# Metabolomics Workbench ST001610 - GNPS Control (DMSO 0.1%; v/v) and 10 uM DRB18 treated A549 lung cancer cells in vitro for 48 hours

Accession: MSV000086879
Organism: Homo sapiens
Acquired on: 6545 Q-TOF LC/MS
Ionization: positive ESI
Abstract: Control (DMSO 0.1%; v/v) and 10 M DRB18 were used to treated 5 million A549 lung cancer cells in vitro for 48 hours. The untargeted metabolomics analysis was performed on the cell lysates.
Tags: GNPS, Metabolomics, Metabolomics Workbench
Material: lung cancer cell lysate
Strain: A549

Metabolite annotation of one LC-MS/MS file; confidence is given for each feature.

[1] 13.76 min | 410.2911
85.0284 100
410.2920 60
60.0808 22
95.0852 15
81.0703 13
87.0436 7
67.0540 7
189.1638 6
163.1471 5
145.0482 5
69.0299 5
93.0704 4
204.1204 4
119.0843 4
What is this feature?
Lipid: CAR 16:3;O (C23H39NO5, [M+H]+).
Annotated peaks: 60.0808 C3H10N+; 67.0540 C5H7+; 81.0703 C6H9+; 85.0284 C4H5O2+; 87.0436 C4H7O2+; 93.0704 C7H9+; 95.0852 C7H11+; 119.0843 C9H11+; 163.1471 C12H19+; 189.1638 C14H21+; 410.2920 C23H40NO5+ precursor

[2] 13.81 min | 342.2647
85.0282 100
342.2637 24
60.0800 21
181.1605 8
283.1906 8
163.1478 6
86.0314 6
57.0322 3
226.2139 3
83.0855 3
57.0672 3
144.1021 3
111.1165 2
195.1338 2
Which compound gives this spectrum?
Level 3: CAR 12:1 | C19H35NO4 | [M+H]+. Double-bond position and branching are not determined.
Annotated peaks: 60.0800 C3H10N+; 85.0282 C4H5O2+; 163.1478 C12H19+ loss of C7H17NO4; 283.1906 C16H27O4+ loss of C3H9N; 342.2637 C19H36NO4+ precursor

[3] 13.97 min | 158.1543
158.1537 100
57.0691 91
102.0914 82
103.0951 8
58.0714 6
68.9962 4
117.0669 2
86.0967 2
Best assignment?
Ion C9H20NO+, likely [M+H]+ of C9H19NO; structure open.
Annotated peaks: 57.0691 C4H9+ loss of C5H11NO; 102.0914 C5H12NO+ loss of C4H8; 158.1537 C9H20NO+ precursor

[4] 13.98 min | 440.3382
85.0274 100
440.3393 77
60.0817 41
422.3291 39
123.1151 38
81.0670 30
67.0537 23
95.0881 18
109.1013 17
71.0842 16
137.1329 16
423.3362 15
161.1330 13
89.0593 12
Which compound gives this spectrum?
Lipid: CAR 18:2;O (C25H45NO5, [M+H]+).
Annotated peaks: 67.0537 C5H7+; 85.0274 C4H5O2+; 109.1013 C8H13+; 137.1329 C10H17+; 161.1330 C12H17+; 440.3393 C25H46NO5+ precursor

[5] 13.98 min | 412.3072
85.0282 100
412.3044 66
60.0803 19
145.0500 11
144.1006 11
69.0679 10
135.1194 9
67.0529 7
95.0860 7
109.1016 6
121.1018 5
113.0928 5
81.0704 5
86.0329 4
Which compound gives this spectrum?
acylcarnitine; CAR 16:2;O; C23H41NO5; [M+H]+.
Annotated peaks: 60.0803 C3H10N+; 81.0704 C6H9+; 85.0282 C4H5O2+; 95.0860 C7H11+; 109.1016 C8H13+; 121.1018 C9H13+; 145.0500 C6H9O4+; 412.3044 C23H42NO5+ precursor

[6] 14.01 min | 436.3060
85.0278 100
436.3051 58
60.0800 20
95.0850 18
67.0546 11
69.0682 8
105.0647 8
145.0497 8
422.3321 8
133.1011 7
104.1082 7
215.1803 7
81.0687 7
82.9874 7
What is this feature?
Level 3: CAR 18:4;O | C25H41NO5 | [M+H]+. Only the carbons, unsaturation and extra oxygens of the chain are known.
Annotated peaks: 60.0800 C3H10N+; 67.0546 C5H7+; 85.0278 C4H5O2+; 95.0850 C7H11+; 133.1011 C10H13+; 145.0497 C6H9O4+; 436.3051 C25H42NO5+ precursor

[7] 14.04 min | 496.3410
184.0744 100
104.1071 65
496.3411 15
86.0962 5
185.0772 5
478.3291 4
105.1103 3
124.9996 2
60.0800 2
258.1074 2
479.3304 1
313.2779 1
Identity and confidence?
LPC 16:0, C24H50NO7P, [M+H]+; lysophosphatidylcholine by its class-specific fragments.
Annotated peaks: 86.0962 C5H12N+; 104.1071 C5H14NO+; 184.0744 C12H10NO+; 496.3411 C24H51NO7P+ precursor

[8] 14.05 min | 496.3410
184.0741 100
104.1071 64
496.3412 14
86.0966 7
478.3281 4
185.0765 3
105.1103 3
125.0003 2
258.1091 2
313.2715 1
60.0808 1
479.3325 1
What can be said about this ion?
Lipid: LPC 16:0 (C24H50NO7P, [M+H]+). The spectrum gives chain length, not branching or attachment site.
Annotated peaks: 86.0966 C5H12N+; 104.1071 C5H14NO+; 478.3281 C24H49NO6P+ loss of H2O; 496.3412 C24H51NO7P+ precursor

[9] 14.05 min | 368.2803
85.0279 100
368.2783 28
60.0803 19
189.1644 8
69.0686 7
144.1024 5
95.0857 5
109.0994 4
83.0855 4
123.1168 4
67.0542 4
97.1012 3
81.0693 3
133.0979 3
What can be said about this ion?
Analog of CAR 18:2; mass difference -56.0626, -C4H8. That gives C21H37NO4 ([M+H]+). Likely change: C4H8 fewer (shorter chain).
Annotated peaks: 60.0803 C3H10N+; 67.0542 C5H7+; 81.0693 C6H9+; 83.0855 C6H11+; 85.0279 C4H5O2+; 95.0857 C7H11+; 97.1012 C7H13+; 123.1168 C9H15+; 144.1024 C7H14NO2+; 189.1644 C14H21+ loss of C7H17NO4; 368.2783 C21H38NO4+ precursor

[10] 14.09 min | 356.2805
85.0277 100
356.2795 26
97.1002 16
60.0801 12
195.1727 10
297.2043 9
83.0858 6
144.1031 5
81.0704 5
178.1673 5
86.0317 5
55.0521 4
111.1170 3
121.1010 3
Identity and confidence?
acylcarnitine; CAR 13:1; C20H37NO4; [M+H]+.
Annotated peaks: 60.0801 C3H10N+; 81.0704 C6H9+; 83.0858 C6H11+; 85.0277 C4H5O2+; 97.1002 C7H13+; 297.2043 C17H29O4+ loss of C3H9N; 356.2795 C20H38NO4+ precursor

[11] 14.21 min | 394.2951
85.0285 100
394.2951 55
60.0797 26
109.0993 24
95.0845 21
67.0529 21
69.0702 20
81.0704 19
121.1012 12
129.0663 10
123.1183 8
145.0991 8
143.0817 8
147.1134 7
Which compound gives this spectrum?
acylcarnitine; CAR 16:3; C23H39NO4; [M+H]+. Double-bond position and branching are not determined.
Annotated peaks: 69.0702 C5H9+; 81.0704 C6H9+; 85.0285 C4H5O2+; 95.0845 C7H11+; 121.1012 C9H13+; 394.2951 C23H40NO4+ precursor

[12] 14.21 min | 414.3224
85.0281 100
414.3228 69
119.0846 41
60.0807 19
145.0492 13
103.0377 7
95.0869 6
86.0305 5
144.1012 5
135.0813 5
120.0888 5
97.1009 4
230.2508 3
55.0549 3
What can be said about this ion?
Level 3: CAR 16:1;O | C23H43NO5 | [M+H]+.
Annotated peaks: 60.0807 C3H10N+; 85.0281 C4H5O2+; 119.0846 C9H11+; 144.1012 C7H14NO2+; 145.0492 C6H9O4+; 414.3228 C23H44NO5+ precursor

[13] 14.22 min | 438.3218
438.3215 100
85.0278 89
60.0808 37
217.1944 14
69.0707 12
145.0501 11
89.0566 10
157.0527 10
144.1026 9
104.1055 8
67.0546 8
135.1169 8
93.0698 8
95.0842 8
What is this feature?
Lipid: CAR 18:3;O (C25H43NO5, [M+H]+). Only the carbons, unsaturation and extra oxygens of the chain are known.
Annotated peaks: 60.0808 C3H10N+; 67.0546 C5H7+; 69.0707 C5H9+; 85.0278 C4H5O2+; 93.0698 C7H9+; 135.1169 C10H15+; 144.1026 C7H14NO2+; 145.0501 C6H9O4+; 157.0527 C10H7NO+•; 217.1944 C16H25+; 438.3215 C25H44NO5+ precursor

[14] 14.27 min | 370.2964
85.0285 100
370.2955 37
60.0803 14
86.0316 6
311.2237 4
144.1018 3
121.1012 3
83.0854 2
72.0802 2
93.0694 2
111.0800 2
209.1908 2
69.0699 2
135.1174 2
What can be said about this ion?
acylcarnitine; CAR 14:1; C21H39NO4; [M+H]+.
Annotated peaks: 60.0803 C3H10N+; 85.0285 C4H5O2+; 370.2955 C21H40NO4+ precursor

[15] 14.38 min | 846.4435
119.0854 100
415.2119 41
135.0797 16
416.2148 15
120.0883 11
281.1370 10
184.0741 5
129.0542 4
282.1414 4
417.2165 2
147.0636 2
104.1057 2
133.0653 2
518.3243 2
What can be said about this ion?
No confident match or formula.

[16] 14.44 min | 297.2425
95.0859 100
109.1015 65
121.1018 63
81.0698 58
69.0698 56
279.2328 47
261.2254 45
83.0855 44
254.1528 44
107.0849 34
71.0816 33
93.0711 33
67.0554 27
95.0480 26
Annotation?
Ion formula C18H33O3+; adduct and structure open.
Annotated peaks: 69.0698 C5H9+; 81.0698 C6H9+; 83.0855 C6H11+; 95.0480 C6H7O+; 95.0859 C7H11+; 107.0849 C8H11+ loss of C10H22O3; 109.1015 C8H13+ loss of C10H20O3; 121.1018 C9H13+ loss of C9H20O3; 279.2328 C18H31O2+ loss of H2O

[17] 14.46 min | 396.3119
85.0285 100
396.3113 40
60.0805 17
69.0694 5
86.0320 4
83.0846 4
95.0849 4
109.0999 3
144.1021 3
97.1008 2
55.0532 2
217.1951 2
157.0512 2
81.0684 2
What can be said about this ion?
Fragments are those of a acylcarnitine. Mass fits CAR 16:2, C23H41NO4, as [M+H]+. The chain is known only by its carbons and double bonds.
Annotated peaks: 60.0805 C3H10N+; 69.0694 C5H9+; 85.0285 C4H5O2+; 396.3113 C23H42NO4+ precursor

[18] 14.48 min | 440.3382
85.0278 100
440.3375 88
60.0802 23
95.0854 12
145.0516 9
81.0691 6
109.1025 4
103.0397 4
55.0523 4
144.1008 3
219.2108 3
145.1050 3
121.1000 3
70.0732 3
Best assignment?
Level 3: CAR 18:2;O | C25H45NO5 | [M+H]+.
Annotated peaks: 60.0802 C3H10N+; 81.0691 C6H9+; 85.0278 C4H5O2+; 95.0854 C7H11+; 440.3375 C25H46NO5+ precursor

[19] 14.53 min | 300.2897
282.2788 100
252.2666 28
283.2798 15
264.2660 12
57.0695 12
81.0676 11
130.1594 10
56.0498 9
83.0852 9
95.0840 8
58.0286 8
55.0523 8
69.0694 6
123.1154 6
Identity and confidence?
Ion formula C18H38NO2+; adduct and structure open.
Annotated peaks: 56.0498 C3H6N+; 57.0695 C4H9+; 58.0286 C2H4NO+; 69.0694 C5H9+; 83.0852 C6H11+; 130.1594 C8H20N+ loss of C10H18O2; 282.2788 C18H36NO+ loss of H2O

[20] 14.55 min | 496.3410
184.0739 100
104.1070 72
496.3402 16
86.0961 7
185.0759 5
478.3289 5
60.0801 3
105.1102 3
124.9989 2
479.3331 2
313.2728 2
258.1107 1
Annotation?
[M+H]+ of LPC 16:0, C24H50NO7P (rule-based lipid annotation).
Annotated peaks: 86.0961 C5H12N+; 104.1070 C5H14NO+; 184.0739 C5H15NO4P+; 478.3289 C24H49NO6P+ loss of H2O; 496.3402 C24H51NO7P+ precursor

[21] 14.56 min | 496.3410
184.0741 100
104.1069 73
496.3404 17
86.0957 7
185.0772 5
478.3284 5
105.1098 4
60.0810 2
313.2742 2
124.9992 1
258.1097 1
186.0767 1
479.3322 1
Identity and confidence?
Level 3: LPC 16:0 | C24H50NO7P | [M+H]+.
Annotated peaks: 86.0957 C5H12N+; 104.1069 C5H14NO+; 478.3284 C24H49NO6P+ loss of H2O; 496.3404 C24H51NO7P+ precursor

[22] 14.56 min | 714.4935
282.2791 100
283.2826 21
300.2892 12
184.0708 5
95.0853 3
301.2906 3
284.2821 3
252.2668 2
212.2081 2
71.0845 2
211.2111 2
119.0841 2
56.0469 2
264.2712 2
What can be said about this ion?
Unassigned.

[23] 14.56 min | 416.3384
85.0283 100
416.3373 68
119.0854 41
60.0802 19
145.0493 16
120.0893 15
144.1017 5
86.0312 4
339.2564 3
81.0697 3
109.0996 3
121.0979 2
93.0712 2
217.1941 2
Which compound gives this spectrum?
acylcarnitine; CAR 16:0;O; C23H45NO5; [M+H]+.
Annotated peaks: 60.0802 C3H10N+; 85.0283 C4H5O2+; 119.0854 C9H11+; 144.1017 C7H14NO2+; 145.0493 C6H9O4+; 416.3373 C23H46NO5+ precursor

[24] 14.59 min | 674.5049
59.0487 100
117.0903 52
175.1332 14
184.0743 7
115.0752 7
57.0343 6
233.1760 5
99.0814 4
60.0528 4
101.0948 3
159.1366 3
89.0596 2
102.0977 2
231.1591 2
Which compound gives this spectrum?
C33H68O12, seen as [M+NH4]+; assigned to PPG (11), CC(O)COC(C)COC(C)COC(C)COC(C)COC(C)COC(C)COC(C)COC(C)COC(C)COC(C)CO. Class: Organooxygen compounds.
Chance of each structure for C33H68O12 [M+NH4]+: PPG (11), CC(O)COC(C)COC(C)COC(C)COC(C)COC(C)COC(C)COC(C)COC(C)COC(C)COC(C)CO 94%; something else 6%
Annotated peaks: 57.0343 C3H5O+; 59.0487 C3H7O+; 115.0752 C6H11O2+; 117.0903 C6H13O2+; 175.1332 C9H19O3+

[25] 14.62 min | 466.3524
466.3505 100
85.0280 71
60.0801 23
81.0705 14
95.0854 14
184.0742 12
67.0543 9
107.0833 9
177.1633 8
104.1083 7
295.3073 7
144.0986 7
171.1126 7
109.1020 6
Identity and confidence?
Lipid: CAR 20:3;O (C27H47NO5, [M+H]+).
Annotated peaks: 60.0801 C3H10N+; 67.0543 C5H7+; 81.0705 C6H9+; 85.0280 C4H5O2+; 95.0854 C7H11+; 109.1020 C8H13+; 177.1633 C13H21+; 466.3505 C27H48NO5+ precursor

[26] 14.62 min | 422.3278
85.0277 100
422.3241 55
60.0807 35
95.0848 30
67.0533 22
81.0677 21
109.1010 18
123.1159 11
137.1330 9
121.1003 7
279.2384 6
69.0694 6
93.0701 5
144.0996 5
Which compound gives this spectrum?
CAR 18:3, C25H43NO4, [M+H]+; acylcarnitine by its class-specific fragments. Double-bond position and branching are not determined.
Annotated peaks: 60.0807 C3H10N+; 67.0533 C5H7+; 69.0694 C5H9+; 85.0277 C4H5O2+; 93.0701 C7H9+; 95.0848 C7H11+; 109.1010 C8H13+; 121.1003 C9H13+; 123.1159 C9H15+; 137.1330 C10H17+; 422.3241 C25H44NO4+ precursor

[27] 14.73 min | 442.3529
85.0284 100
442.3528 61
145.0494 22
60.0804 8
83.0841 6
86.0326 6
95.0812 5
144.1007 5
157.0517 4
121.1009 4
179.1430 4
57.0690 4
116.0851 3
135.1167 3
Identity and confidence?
Level 3: CAR 18:1;O | C25H47NO5 | [M+H]+.
Annotated peaks: 60.0804 C3H10N+; 85.0284 C4H5O2+; 144.1007 C7H14NO2+; 145.0494 C6H9O4+; 442.3528 C25H48NO5+ precursor

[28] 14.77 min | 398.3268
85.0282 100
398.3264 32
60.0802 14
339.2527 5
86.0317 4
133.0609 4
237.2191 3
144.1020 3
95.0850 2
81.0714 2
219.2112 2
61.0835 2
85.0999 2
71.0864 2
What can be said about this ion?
[M+H]+ of CAR 16:1, C23H43NO4 (rule-based lipid annotation). The chain is known only by its carbons and double bonds.
Annotated peaks: 60.0802 C3H10N+; 85.0282 C4H5O2+; 339.2527 C20H35O4+ loss of C3H9N; 398.3264 C23H44NO4+ precursor

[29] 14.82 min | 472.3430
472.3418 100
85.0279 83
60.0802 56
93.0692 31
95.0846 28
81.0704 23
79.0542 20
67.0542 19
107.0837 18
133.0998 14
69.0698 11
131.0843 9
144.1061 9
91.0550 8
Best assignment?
Ion formula C29H46NO4+; adduct and structure open. Class: Fatty Acyls.
Annotated peaks: 60.0802 C3H10N+; 67.0542 C5H7+; 69.0698 C5H9+; 79.0542 C6H7+; 81.0704 C6H9+; 85.0279 C4H5O2+; 91.0550 C7H7+; 93.0692 C7H9+; 95.0846 C7H11+; 472.3418 C29H46NO4+ precursor

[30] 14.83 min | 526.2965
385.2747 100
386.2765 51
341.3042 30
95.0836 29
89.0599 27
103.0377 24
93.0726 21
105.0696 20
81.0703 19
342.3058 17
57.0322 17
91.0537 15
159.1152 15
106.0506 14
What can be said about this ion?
[M+H]+ of LPE 22:6, C27H44NO7P (rule-based lipid annotation). Double-bond position and branching are not determined.
Annotated peaks: 81.0703 C6H9+; 91.0537 C7H7+; 105.0696 C8H9+; 106.0506 C3H8NO3+; 341.3042 C21H41O3+ loss of C6H4NO4P; 385.2747 C25H37O3+ loss of C2H8NO4P
